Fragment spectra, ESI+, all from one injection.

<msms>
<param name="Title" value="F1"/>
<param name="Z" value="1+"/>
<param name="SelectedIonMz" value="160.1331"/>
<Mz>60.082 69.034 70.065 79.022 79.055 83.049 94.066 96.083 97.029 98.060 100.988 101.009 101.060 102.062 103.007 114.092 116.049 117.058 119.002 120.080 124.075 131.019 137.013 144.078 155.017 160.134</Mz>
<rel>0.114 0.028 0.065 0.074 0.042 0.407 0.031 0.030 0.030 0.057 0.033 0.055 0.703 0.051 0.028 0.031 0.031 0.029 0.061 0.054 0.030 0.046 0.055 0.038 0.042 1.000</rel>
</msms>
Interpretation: Ion formula C8H18NO2+; adduct and structure open. Estimated probability 0.93. Elutes at 0.3 min.
Possible structures for C8H18NO2 [M]+ (probability): 0.26 (2-hydroxy-4-oxopentyl)-trimethylazanium, CC(=O)CC(O)C[N+](C)(C)C; 0.74 something else

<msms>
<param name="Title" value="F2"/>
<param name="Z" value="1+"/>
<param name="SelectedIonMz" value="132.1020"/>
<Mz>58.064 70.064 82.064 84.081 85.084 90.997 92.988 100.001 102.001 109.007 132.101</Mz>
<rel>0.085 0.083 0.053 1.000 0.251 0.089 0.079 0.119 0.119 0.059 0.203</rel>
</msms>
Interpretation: Likely formula C6H13NO2 ([M+H]+, ion C6H14NO2+). Estimated probability 0.95. Elutes at 0.3 min.
Possible structures for C6H13NO2 [M+H]+ (probability): 0.11 4-(2-Hydroxyethyl)morpholine, OCCN1CCOCC1; 0.89 something else

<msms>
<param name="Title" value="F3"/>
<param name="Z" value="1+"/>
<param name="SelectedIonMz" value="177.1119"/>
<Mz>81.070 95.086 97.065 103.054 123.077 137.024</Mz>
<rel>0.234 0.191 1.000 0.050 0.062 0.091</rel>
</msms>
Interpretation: Fragments: 97.065 C6H9O+, 95.086 C7H11+, 81.070 C6H9+. Likely formula C8H16O4 ([M+H]+, ion C8H17O4+). Estimated probability 0.97. Elutes at 0.9 min.
Possible structures for C8H16O4 [M+H]+ (probability): 0.14 CC(O)C1(O)CCC(O)OC1C (in silico); 0.10 2,4,6-trimethyloxane-3,4,5-triol, CC1OC(C)C(O)C(C)(O)C1O; 0.76 something else

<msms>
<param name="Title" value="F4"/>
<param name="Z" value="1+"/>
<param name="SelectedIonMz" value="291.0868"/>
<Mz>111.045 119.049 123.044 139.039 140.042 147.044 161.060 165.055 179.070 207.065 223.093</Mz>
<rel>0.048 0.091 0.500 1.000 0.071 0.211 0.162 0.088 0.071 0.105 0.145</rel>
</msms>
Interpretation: Main product ions: 147.044 C9H7O2+, 139.039 C7H7O3+, 123.044 C7H7O2+. C15H14O6, seen as [M+H]+. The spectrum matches epicatechin, Oc1cc(O)c2c(c1)OC(c1ccc(O)c(O)c1)C(O)C2 (MSI level 2). The spectrum does not separate it from 3`,4,4`,5,7-Pentahydroxyflavan (Oc1cc(O)c2c(c1)OC(c1ccc(O)c(O)c1)CC2O). (Phenylpropanoids and polyketides > Flavonoids). Elutes at 2.1 min.

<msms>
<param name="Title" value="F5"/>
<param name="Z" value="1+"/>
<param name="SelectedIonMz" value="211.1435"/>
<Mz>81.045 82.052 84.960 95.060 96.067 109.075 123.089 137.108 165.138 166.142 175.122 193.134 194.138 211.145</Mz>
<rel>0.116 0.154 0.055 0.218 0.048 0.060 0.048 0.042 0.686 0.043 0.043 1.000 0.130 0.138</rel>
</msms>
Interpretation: Assigned ions: 193.134 C11H17N2O+, 165.138 C10H17N2+. Likely formula C11H18N2O2 ([M+H]+, ion C11H19N2O2+). Class: Fatty Acyls. Estimated probability 0.98. Elutes at 2.9 min.
Possible structures for C11H18N2O2 [M+H]+ (probability): 0.44 8-(1H-imidazol-5-yl)octanoic acid, O=C(O)CCCCCCCc1cnc[nH]1; 0.56 something else

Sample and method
Organism or sample type: Homo sapiens
Mass spectrometer: maXis
Preparation in this study: C18 reversed-phase UPLC coupled to a Bruker Daltonics maXis Impact QTOF mass spectrometer for untargeted metabolomics.
Run details: method: C18 RP-UPLC, Bruker maXis Impact
Study: ONR Fecal match - ONR Plasma match
Accession: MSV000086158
